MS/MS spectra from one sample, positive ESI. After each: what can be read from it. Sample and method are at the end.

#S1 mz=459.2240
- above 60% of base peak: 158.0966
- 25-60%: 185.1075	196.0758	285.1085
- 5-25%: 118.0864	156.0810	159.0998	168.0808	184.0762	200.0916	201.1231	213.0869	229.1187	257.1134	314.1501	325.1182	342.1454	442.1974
Likely formula C23H30N4O6 ([M+H]+, ion C23H31N4O6+). Likely class: Carboxylic acids and derivatives. Retention 195 s.
Annotated peaks: m/z 442.1974 C23H28N3O6+ (NH3 lost); m/z 342.1454 C18H20N3O4+; m/z 325.1182 C18H17N2O4+; m/z 314.1501 C17H20N3O3+; m/z 285.1085 C12H17N2O6+; m/z 257.1134 C11H17N2O5+; m/z 229.1187 C10H17N2O4+; m/z 213.0869 C9H13N2O4+; m/z 201.1231 C9H17N2O3+; m/z 200.0916 C9H14NO4+; m/z 196.0758 C13H10NO+; m/z 185.1075 C12H13N2+; m/z 184.0762 C12H10NO+; m/z 168.0808 C12H10N+; m/z 158.0966 C11H12N+; m/z 156.0810 C11H10N+; m/z 118.0864 C5H12NO2+

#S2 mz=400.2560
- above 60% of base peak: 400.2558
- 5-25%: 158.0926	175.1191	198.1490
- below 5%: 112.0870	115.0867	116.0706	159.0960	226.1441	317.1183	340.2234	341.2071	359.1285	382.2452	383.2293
Likely formula C18H33N5O5 ([M+H]+, ion C18H34N5O5+). Likely class: Carboxylic acids and derivatives. Retention 225 s.
Annotated peaks: m/z 400.2558 C18H34N5O5+ precursor; m/z 382.2452 C18H32N5O4+ (H2O lost); m/z 341.2071 C17H29N2O5+ (CH5N3 lost); m/z 340.2234 C17H30N3O4+ (CH4N2O lost); m/z 226.1441 C12H20NO3+; m/z 198.1490 C11H20NO2+; m/z 175.1191 C6H15N4O2+; m/z 158.0926 C6H12N3O2+; m/z 116.0706 C5H10NO2+; m/z 115.0867 C5H11N2O+; m/z 112.0870 C5H10N3+

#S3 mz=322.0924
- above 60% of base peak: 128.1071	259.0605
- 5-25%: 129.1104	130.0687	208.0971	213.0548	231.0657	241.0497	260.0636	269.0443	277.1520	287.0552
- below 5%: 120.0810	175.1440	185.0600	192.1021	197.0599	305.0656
Ion formula C15H16NO7+; adduct and structure open. Retention 191 s.
Annotated peaks: m/z 305.0656 C15H13O7+ (NH3 lost); m/z 287.0552 C15H11O6+ (H2O + NH3 lost); m/z 269.0443 C15H9O5+ (2 H2O + NH3 lost); m/z 259.0605 C14H11O5+ (CH5NO2 lost); m/z 241.0497 C14H9O4+ (CH7NO3 lost); m/z 231.0657 C13H11O4+ (C2H5NO3 lost); m/z 213.0548 C13H9O3+; m/z 208.0971 C11H14NO3+; m/z 197.0599 C13H9O2+; m/z 192.1021 C11H14NO2+; m/z 185.0600 C12H9O2+; m/z 120.0810 C8H10N+

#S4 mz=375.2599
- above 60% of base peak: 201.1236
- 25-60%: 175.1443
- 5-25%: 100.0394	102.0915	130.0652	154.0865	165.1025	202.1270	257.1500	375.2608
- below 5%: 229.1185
Likely formula C17H34N4O5 ([M+H]+, ion C17H35N4O5+). Retention 199 s.
Candidates for C17H34N4O5 [M+H]+, with the chance of each: CCC(=O)N(O)CCCCCNC(=O)CCC(=O)N(O)CCCCCN (in silico): 0.19; none of these: 0.81
Annotated peaks: m/z 375.2608 C17H35N4O5+ precursor; m/z 257.1500 C12H21N2O4+; m/z 201.1236 C9H17N2O3+; m/z 175.1443 C8H19N2O2+; m/z 165.1025 C9H13N2O+; m/z 154.0865 C8H12NO2+; m/z 130.0652 C9H8N+; m/z 102.0915 C5H12NO+; m/z 100.0394 C4H6NO2+

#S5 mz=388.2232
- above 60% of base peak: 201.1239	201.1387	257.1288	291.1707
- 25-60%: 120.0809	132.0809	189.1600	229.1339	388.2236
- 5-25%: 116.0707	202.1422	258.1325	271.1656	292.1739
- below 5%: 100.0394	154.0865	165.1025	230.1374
Likely formula C21H29N3O4 ([M+H]+, ion C21H30N3O4+). Retention 201 s.
Annotated peaks: m/z 388.2236 C21H30N3O4+ precursor; m/z 291.1707 C16H23N2O3+ (C5H7NO lost); m/z 271.1656 C13H23N2O4+; m/z 257.1288 C15H17N2O2+; m/z 229.1339 C14H17N2O+; m/z 201.1387 C13H17N2+; m/z 201.1239 C9H17N2O3+; m/z 189.1600 C9H21N2O2+; m/z 165.1025 C9H13N2O+; m/z 154.0865 C8H12NO2+; m/z 132.0809 C9H10N+; m/z 120.0809 C8H10N+; m/z 116.0707 C5H10NO2+

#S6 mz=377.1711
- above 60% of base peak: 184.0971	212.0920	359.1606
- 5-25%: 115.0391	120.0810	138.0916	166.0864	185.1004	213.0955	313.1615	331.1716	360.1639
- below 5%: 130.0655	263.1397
Likely formula C19H24N2O6 ([M+H]+, ion C19H25N2O6+). Likely class: Carboxylic acids and derivatives. Retention 214 s.
Candidates for C19H24N2O6 [M+H]+, with the chance of each: O=C(O)CCCC(=O)N1CCCC1C(=O)NC(Cc1ccccc1)C(=O)O (in silico): 0.16; none of these: 0.84
Annotated peaks: m/z 359.1606 C19H23N2O5+ (H2O lost); m/z 263.1397 C14H19N2O3+; m/z 212.0920 C10H14NO4+; m/z 184.0971 C9H14NO3+; m/z 166.0864 C9H12NO2+; m/z 138.0916 C8H12NO+; m/z 130.0655 C9H8N+; m/z 120.0810 C8H10N+; m/z 115.0391 C5H7O3+

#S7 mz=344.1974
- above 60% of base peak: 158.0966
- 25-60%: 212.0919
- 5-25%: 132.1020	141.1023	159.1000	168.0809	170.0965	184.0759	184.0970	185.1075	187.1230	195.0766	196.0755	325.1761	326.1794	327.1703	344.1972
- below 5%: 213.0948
Likely formula C19H25N3O3 ([M+H]+, ion C19H26N3O3+). Likely class: Carboxylic acids and derivatives. Retention 198 s.
Candidates for C19H25N3O3 [M+H]+, with the chance of each: CCC(C)C(NC(=O)C1Cc2c([nH]c3ccccc23)C(C)N1)C(=O)O (in silico): 0.11; CC(C)CC(NC(=O)C1Cc2c([nH]c3ccccc23)C(C)N1)C(=O)O (in silico): 0.03; none of these: 0.86
Annotated peaks: m/z 344.1972 C19H26N3O3+ precursor; m/z 327.1703 C19H23N2O3+ (NH3 lost); m/z 196.0755 C13H10NO+; m/z 195.0766 C9H11N2O3+; m/z 187.1230 C12H15N2+; m/z 185.1075 C12H13N2+; m/z 184.0970 C9H14NO3+; m/z 184.0759 C12H10NO+; m/z 170.0965 C12H12N+; m/z 168.0809 C12H10N+; m/z 158.0966 C11H12N+; m/z 141.1023 C7H13N2O+; m/z 132.1020 C6H14NO2+

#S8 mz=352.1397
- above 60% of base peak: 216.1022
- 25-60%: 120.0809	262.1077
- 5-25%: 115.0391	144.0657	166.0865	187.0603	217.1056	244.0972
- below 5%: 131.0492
Likely formula C17H21NO7 ([M+H]+, ion C17H22NO7+). Likely class: Carboxylic acids and derivatives. Retention 228 s.
Annotated peaks: m/z 262.1077 C14H16NO4+ (C3H6O3 lost); m/z 244.0972 C14H14NO3+; m/z 216.1022 C13H14NO2+; m/z 187.0603 C8H11O5+; m/z 166.0865 C9H12NO2+; m/z 144.0657 C6H10NO3+; m/z 120.0809 C8H10N+; m/z 115.0391 C5H7O3+

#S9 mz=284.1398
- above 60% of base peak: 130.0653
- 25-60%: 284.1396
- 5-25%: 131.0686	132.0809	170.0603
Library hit: cyclo(L-Trp-L-Pro); C16H17N3O2; [M+H]+; O=C1NC(Cc2c[nH]c3ccccc23)C(=O)N2CCCC12. Class: Carboxylic acids and derivatives. Retention 181 s.
Annotated peaks: m/z 284.1396 C16H18N3O2+ precursor; m/z 170.0603 C11H8NO+; m/z 132.0809 C9H10N+ (*Cc1c[nH]c2ccccc12); m/z 130.0653 C9H8N+ indolylmethyl (quinolinium)

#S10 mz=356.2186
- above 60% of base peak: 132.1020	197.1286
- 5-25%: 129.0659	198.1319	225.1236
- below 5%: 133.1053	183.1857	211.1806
Likely formula C17H29N3O5 ([M+H]+, ion C17H30N3O5+). Retention 196 s.
Annotated peaks: m/z 225.1236 C11H17N2O3+; m/z 211.1806 C12H23N2O+; m/z 197.1286 C10H17N2O2+; m/z 132.1020 C6H14NO2+; m/z 129.0659 C5H9N2O2+

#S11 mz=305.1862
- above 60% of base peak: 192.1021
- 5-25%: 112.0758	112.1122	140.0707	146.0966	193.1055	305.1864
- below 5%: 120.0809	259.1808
Likely formula C17H24N2O3 ([M+H]+, ion C17H25N2O3+). Likely class: Carboxylic acids and derivatives. Retention 197 s.
Annotated peaks: m/z 305.1864 C17H25N2O3+ precursor; m/z 259.1808 C16H23N2O+ (CH2O2 lost); m/z 192.1021 C11H14NO2+; m/z 146.0966 C10H12N+; m/z 140.0707 C7H10NO2+; m/z 112.1122 C7H14N+; m/z 112.0758 C6H10NO+

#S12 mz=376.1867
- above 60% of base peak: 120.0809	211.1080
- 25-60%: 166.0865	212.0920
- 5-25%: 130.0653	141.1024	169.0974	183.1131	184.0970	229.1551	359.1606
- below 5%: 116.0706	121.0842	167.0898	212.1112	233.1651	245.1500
Ion formula C19H26N3O5+; adduct and structure open. Retention 218 s.
Annotated peaks: m/z 359.1606 C19H23N2O5+ (NH3 lost); m/z 229.1551 C11H21N2O3+; m/z 212.0920 C10H14NO4+; m/z 211.1080 C10H15N2O3+; m/z 184.0970 C9H14NO3+; m/z 183.1131 C9H15N2O2+; m/z 169.0974 C8H13N2O2+; m/z 166.0865 C9H12NO2+; m/z 141.1024 C7H13N2O+; m/z 130.0653 C9H8N+; m/z 120.0809 C8H10N+

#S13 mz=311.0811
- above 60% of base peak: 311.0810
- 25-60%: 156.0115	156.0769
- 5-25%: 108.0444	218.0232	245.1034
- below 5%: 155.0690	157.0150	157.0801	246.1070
Putatively Sulfadimethoxine (C12H14N4O4S, [M+H]+): COc1cc(NS(=O)(=O)c2ccc(N)cc2)nc(OC)n1. Class: Benzene and substituted derivatives. Retention 228 s.
Annotated peaks: m/z 311.0810 C12H15N4O4S+ precursor; m/z 245.1034 C12H13N4O2+ (H2O2S lost); m/z 218.0232 C6H8N3O4S+ (*S(=O)(=O)Nc1cc(OC)nc(OC)n1); m/z 156.0769 C6H10N3O2+ (*Nc1cc(OC)nc(OC)n1); m/z 156.0115 C6H6NO2S+ (*S(=O)(=O)c1ccc(N)cc1); m/z 108.0444 C6H6NO+

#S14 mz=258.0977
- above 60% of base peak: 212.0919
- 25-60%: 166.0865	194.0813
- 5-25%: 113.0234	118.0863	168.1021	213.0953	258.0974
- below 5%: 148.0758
Likely formula C11H15NO6 ([M+H]+, ion C11H16NO6+). Likely class: Carboxylic acids and derivatives. Retention 208 s.
Annotated peaks: m/z 258.0974 C11H16NO6+ precursor; m/z 212.0919 C10H14NO4+ (CH2O2 lost); m/z 194.0813 C10H12NO3+ (CH2O2 + H2O lost); m/z 168.1021 C9H14NO2+ (C2H2O4 lost); m/z 166.0865 C9H12NO2+ (C2H4O4 lost); m/z 118.0863 C5H12NO2+; m/z 113.0234 C5H5O3+

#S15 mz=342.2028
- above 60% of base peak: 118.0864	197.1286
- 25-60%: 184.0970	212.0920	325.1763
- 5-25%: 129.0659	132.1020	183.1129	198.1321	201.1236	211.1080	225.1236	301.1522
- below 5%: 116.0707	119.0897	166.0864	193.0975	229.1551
Likely formula C16H27N3O5 ([M+H]+, ion C16H28N3O5+). Retention 202 s.
Annotated peaks: m/z 325.1763 C16H25N2O5+ (NH3 lost); m/z 229.1551 C11H21N2O3+; m/z 225.1236 C11H17N2O3+; m/z 212.0920 C10H14NO4+; m/z 211.1080 C10H15N2O3+; m/z 201.1236 C9H17N2O3+; m/z 197.1286 C10H17N2O2+; m/z 193.0975 C10H13N2O2+; m/z 184.0970 C9H14NO3+; m/z 183.1129 C9H15N2O2+; m/z 132.1020 C6H14NO2+; m/z 129.0659 C5H9N2O2+; m/z 118.0864 C5H12NO2+

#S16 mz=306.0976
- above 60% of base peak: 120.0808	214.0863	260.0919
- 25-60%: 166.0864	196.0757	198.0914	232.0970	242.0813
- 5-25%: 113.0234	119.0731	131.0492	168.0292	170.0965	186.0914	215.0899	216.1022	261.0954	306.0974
Ion formula C15H16NO6+; adduct and structure open. Likely class: Carboxylic acids and derivatives. Retention 256 s.
Annotated peaks: m/z 306.0974 C15H16NO6+ precursor; m/z 260.0919 C14H14NO4+ (CH2O2 lost); m/z 242.0813 C14H12NO3+ (CH2O2 + H2O lost); m/z 232.0970 C13H14NO3+ (C2H2O3 lost); m/z 216.1022 C13H14NO2+ (C2H2O4 lost); m/z 214.0863 C13H12NO2+ (C2H4O4 lost); m/z 198.0914 C13H12NO+; m/z 196.0757 C13H10NO+; m/z 186.0914 C12H12NO+; m/z 170.0965 C12H12N+; m/z 168.0292 C7H6NO4+; m/z 166.0864 C9H12NO2+; m/z 131.0492 C9H7O+; m/z 120.0808 C8H10N+; m/z 113.0234 C5H5O3+

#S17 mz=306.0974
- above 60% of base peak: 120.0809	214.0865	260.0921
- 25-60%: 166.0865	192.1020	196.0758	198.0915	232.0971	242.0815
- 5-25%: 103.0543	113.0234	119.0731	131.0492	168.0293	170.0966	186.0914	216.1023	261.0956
Likely formula C15H15NO6 ([M+H]+, ion C15H16NO6+). Likely class: Carboxylic acids and derivatives. Retention 204 s.
Annotated peaks: m/z 260.0921 C14H14NO4+ (CH2O2 lost); m/z 242.0815 C14H12NO3+ (CH2O2 + H2O lost); m/z 232.0971 C13H14NO3+ (C2H2O3 lost); m/z 216.1023 C13H14NO2+ (C2H2O4 lost); m/z 214.0865 C13H12NO2+ (C2H4O4 lost); m/z 198.0915 C13H12NO+; m/z 196.0758 C13H10NO+; m/z 192.1020 C11H14NO2+; m/z 186.0914 C12H12NO+; m/z 170.0966 C12H12N+; m/z 168.0293 C7H6NO4+; m/z 166.0865 C9H12NO2+; m/z 131.0492 C9H7O+; m/z 120.0809 C8H10N+; m/z 113.0234 C5H5O3+; m/z 103.0543 C8H7+

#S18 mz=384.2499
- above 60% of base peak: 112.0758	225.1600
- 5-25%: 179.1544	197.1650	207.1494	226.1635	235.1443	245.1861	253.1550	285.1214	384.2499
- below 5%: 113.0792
Likely formula C19H33N3O5 ([M+H]+, ion C19H34N3O5+). Likely class: Carboxylic acids and derivatives. Retention 194 s.
Annotated peaks: m/z 384.2499 C19H34N3O5+ precursor; m/z 253.1550 C13H21N2O3+; m/z 245.1861 C12H25N2O3+; m/z 235.1443 C13H19N2O2+; m/z 225.1600 C12H21N2O2+; m/z 207.1494 C12H19N2O+; m/z 197.1650 C11H21N2O+; m/z 179.1544 C11H19N2+; m/z 112.0758 C6H10NO+

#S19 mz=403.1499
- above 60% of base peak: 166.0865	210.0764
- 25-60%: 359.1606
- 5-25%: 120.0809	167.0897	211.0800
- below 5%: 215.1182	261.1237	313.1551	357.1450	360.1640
Likely formula C20H22N2O7 ([M+H]+, ion C20H23N2O7+). Likely class: Carboxylic acids and derivatives. Retention 188 s.
Annotated peaks: m/z 359.1606 C19H23N2O5+ (CO2 lost); m/z 313.1551 C18H21N2O3+ (C2H2O4 lost); m/z 210.0764 C10H12NO4+; m/z 166.0865 C9H12NO2+; m/z 120.0809 C8H10N+

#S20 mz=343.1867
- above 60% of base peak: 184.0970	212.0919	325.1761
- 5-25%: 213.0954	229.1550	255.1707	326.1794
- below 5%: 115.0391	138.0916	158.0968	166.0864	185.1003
Likely formula C16H26N2O6 ([M+H]+, ion C16H27N2O6+). Retention 192 s.
Candidates for C16H26N2O6 [M+H]+, with the chance of each: CCC(C)C(NC(=O)C1CCCN1C(=O)CCCC(=O)O)C(=O)O (in silico): 0.07; CC(C)CC(NC(=O)C1CCCN1C(=O)CCCC(=O)O)C(=O)O (in silico): 0.05; none of these: 0.88
Annotated peaks: m/z 325.1761 C16H25N2O5+ (H2O lost); m/z 255.1707 C13H23N2O3+ (C3H4O3 lost); m/z 229.1550 C11H21N2O3+; m/z 212.0919 C10H14NO4+; m/z 184.0970 C9H14NO3+; m/z 166.0864 C9H12NO2+; m/z 158.0968 C11H12N+; m/z 138.0916 C8H12NO+; m/z 115.0391 C5H7O3+

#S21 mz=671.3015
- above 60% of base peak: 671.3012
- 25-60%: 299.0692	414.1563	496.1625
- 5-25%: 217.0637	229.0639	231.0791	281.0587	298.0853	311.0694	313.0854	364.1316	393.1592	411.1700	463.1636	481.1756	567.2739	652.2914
Unassigned. Retention 187 s.

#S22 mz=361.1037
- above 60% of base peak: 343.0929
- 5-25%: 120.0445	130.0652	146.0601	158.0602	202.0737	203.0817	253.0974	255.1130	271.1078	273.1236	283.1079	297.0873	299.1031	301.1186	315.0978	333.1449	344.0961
Ion formula C17H17N2O7+; adduct and structure open. Retention 209 s.
Annotated peaks: m/z 343.0929 C17H15N2O6+ (H2O lost); m/z 315.0978 C16H15N2O5+ (CH2O2 lost); m/z 299.1031 C16H15N2O4+ (CH2O3 lost); m/z 297.0873 C16H13N2O4+ (CH2O2 + H2O lost); m/z 283.1079 C16H15N2O3+ (CH2O4 lost); m/z 273.1236 C15H17N2O3+ (C2O4 lost); m/z 271.1078 C15H15N2O3+ (C2H2O4 lost); m/z 255.1130 C15H15N2O2+; m/z 253.0974 C15H13N2O2+; m/z 203.0817 C11H11N2O2+; m/z 202.0737 C11H10N2O2+•; m/z 158.0602 C10H8NO+; m/z 146.0601 C9H8NO+; m/z 130.0652 C9H8N+; m/z 120.0445 C7H6NO+

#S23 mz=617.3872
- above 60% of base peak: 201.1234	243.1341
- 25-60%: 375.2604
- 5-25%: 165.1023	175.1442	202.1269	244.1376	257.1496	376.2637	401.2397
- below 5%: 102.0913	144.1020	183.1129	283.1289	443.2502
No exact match. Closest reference: deferoxamine, CC(=O)N(O)CCCCCNC(=O)CCC(=O)N(O)CCCCCNC(=O)CCC(=O)N(O)CCCCCN ([M+H]+ 561.3606), shifted by +56.0262 (+C3H4O). Ion C28H53N6O9+, neutral C28H52N6O9. The formula is firmer than the structure. Retention 186 s.
Annotated peaks: m/z 443.2502 C20H35N4O7+; m/z 401.2397 C18H33N4O6+; m/z 375.2604 C17H35N4O5+; m/z 283.1289 C13H19N2O5+; m/z 257.1496 C12H21N2O4+; m/z 243.1341 C11H19N2O4+; m/z 201.1234 C9H17N2O3+; m/z 183.1129 C9H15N2O2+; m/z 175.1442 C8H19N2O2+; m/z 165.1023 C9H13N2O+; m/z 144.1020 C7H14NO2+; m/z 102.0913 C5H12NO+

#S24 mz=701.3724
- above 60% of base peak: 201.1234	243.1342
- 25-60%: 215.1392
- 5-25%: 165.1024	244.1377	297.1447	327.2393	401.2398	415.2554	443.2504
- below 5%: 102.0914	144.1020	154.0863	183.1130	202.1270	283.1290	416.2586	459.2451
Unassigned. Retention 218 s.

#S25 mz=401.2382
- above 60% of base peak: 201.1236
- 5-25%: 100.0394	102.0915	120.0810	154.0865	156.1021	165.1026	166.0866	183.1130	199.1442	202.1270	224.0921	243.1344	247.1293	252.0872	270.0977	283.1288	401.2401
Ion formula C18H33N4O6+; adduct and structure open. Likely class: Macrolactams. Retention 185 s.
Annotated peaks: m/z 401.2401 C18H33N4O6+ precursor; m/z 283.1288 C13H19N2O5+; m/z 270.0977 C12H16NO6+; m/z 247.1293 C10H19N2O5+; m/z 243.1344 C11H19N2O4+; m/z 224.0921 C11H14NO4+; m/z 201.1236 C9H17N2O3+; m/z 199.1442 C10H19N2O2+; m/z 183.1130 C9H15N2O2+; m/z 166.0866 C9H12NO2+; m/z 165.1026 C9H13N2O+; m/z 156.1021 C8H14NO2+; m/z 154.0865 C8H12NO2+; m/z 120.0810 C8H10N+; m/z 102.0915 C5H12NO+; m/z 100.0394 C4H6NO2+

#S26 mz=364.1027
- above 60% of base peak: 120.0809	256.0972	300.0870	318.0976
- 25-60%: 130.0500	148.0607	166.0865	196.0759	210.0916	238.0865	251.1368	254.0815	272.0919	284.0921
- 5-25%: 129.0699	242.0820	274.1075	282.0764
Likely formula C17H17NO8 ([M+H]+, ion C17H18NO8+). Likely class: Carboxylic acids and derivatives. Retention 203 s.
Annotated peaks: m/z 318.0976 C16H16NO6+ (CH2O2 lost); m/z 300.0870 C16H14NO5+ (CH2O2 + H2O lost); m/z 284.0921 C16H14NO4+ (CH4O4 lost); m/z 282.0764 C16H12NO4+ (CH6O4 lost); m/z 274.1075 C15H16NO4+ (C2H2O4 lost); m/z 272.0919 C15H14NO4+ (C2H4O4 lost); m/z 256.0972 C15H14NO3+; m/z 254.0815 C15H12NO3+; m/z 242.0820 C14H12NO3+; m/z 238.0865 C15H12NO2+; m/z 210.0916 C14H12NO+; m/z 196.0759 C13H10NO+; m/z 166.0865 C9H12NO2+; m/z 148.0607 C5H10NO4+; m/z 130.0500 C5H8NO3+; m/z 129.0699 C10H9+; m/z 120.0809 C8H10N+

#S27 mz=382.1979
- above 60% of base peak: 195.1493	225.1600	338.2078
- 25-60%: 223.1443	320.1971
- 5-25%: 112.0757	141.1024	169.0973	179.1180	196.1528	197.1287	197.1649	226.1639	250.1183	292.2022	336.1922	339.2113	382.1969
Ion formula probably C18H28N3O6+. Another ion of the same compound would help confirm this. Retention 209 s.
Annotated peaks: m/z 382.1969 C18H28N3O6+ precursor; m/z 338.2078 C17H28N3O4+ (CO2 lost); m/z 336.1922 C17H26N3O4+ (CH2O2 lost); m/z 320.1971 C17H26N3O3+ (CH2O3 lost); m/z 292.2022 C16H26N3O2+ (C2H2O4 lost); m/z 250.1183 C12H16N3O3+; m/z 225.1600 C12H21N2O2+; m/z 223.1443 C12H19N2O2+; m/z 197.1649 C11H21N2O+; m/z 197.1287 C10H17N2O2+; m/z 195.1493 C11H19N2O+; m/z 179.1180 C10H15N2O+; m/z 169.0973 C8H13N2O2+; m/z 141.1024 C7H13N2O+; m/z 112.0757 C6H10NO+

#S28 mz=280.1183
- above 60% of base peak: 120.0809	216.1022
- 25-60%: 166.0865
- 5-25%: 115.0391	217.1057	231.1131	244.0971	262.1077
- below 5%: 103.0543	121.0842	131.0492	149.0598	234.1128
Likely formula C14H17NO5 ([M+H]+, ion C14H18NO5+). Likely class: Carboxylic acids and derivatives. Retention 197 s.
Candidates for C14H17NO5 [M+H]+, with the chance of each: 5-[[(1S)-1-carboxy-2-phenylethyl]amino]-5-oxopentanoic acid, O=C(O)CCCC(=O)NC(Cc1ccccc1)C(=O)O: 0.14; CC(CC(=O)NC(Cc1ccccc1)C(=O)O)C(=O)O (in silico): 0.04; CC(CC(=O)O)C(=O)NC(Cc1ccccc1)C(=O)O (in silico): 0.04; none of these: 0.78
Annotated peaks: m/z 262.1077 C14H16NO4+ (H2O lost); m/z 244.0971 C14H14NO3+ (2 H2O lost); m/z 234.1128 C13H16NO3+ (CH2O2 lost); m/z 216.1022 C13H14NO2+ (CH2O2 + H2O lost); m/z 166.0865 C9H12NO2+; m/z 131.0492 C9H7O+; m/z 120.0809 C8H10N+; m/z 115.0391 C5H7O3+

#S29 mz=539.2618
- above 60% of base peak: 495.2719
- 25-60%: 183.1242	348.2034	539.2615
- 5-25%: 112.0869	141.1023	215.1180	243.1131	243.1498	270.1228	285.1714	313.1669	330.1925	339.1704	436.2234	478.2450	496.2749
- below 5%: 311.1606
Likely formula C27H34N6O6 ([M+H]+, ion C27H35N6O6+). Likely class: Carboxylic acids and derivatives. Retention 219 s.
Annotated peaks: m/z 539.2615 C27H35N6O6+ precursor; m/z 495.2719 C26H35N6O4+ (CO2 lost); m/z 478.2450 C26H32N5O4+ (CH3NO2 lost); m/z 436.2234 C25H30N3O4+; m/z 348.2034 C17H26N5O3+; m/z 339.1704 C20H23N2O3+; m/z 313.1669 C17H21N4O2+; m/z 285.1714 C16H21N4O+; m/z 243.1498 C15H19N2O+; m/z 243.1131 C14H15N2O2+; m/z 215.1180 C13H15N2O+; m/z 183.1242 C8H15N4O+; m/z 141.1023 C7H13N2O+; m/z 112.0869 C5H10N3+

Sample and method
Organism: Pseudomonas sp. OV529
MS platform: Q Exactive
Material: culture supernatant
Strain: Pseudomonas sp. OV529
Medium: R2A
Method: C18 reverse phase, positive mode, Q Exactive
Extract: methanol-water (1:1)
Study: Populus trees 153 microbial isolates
MassIVE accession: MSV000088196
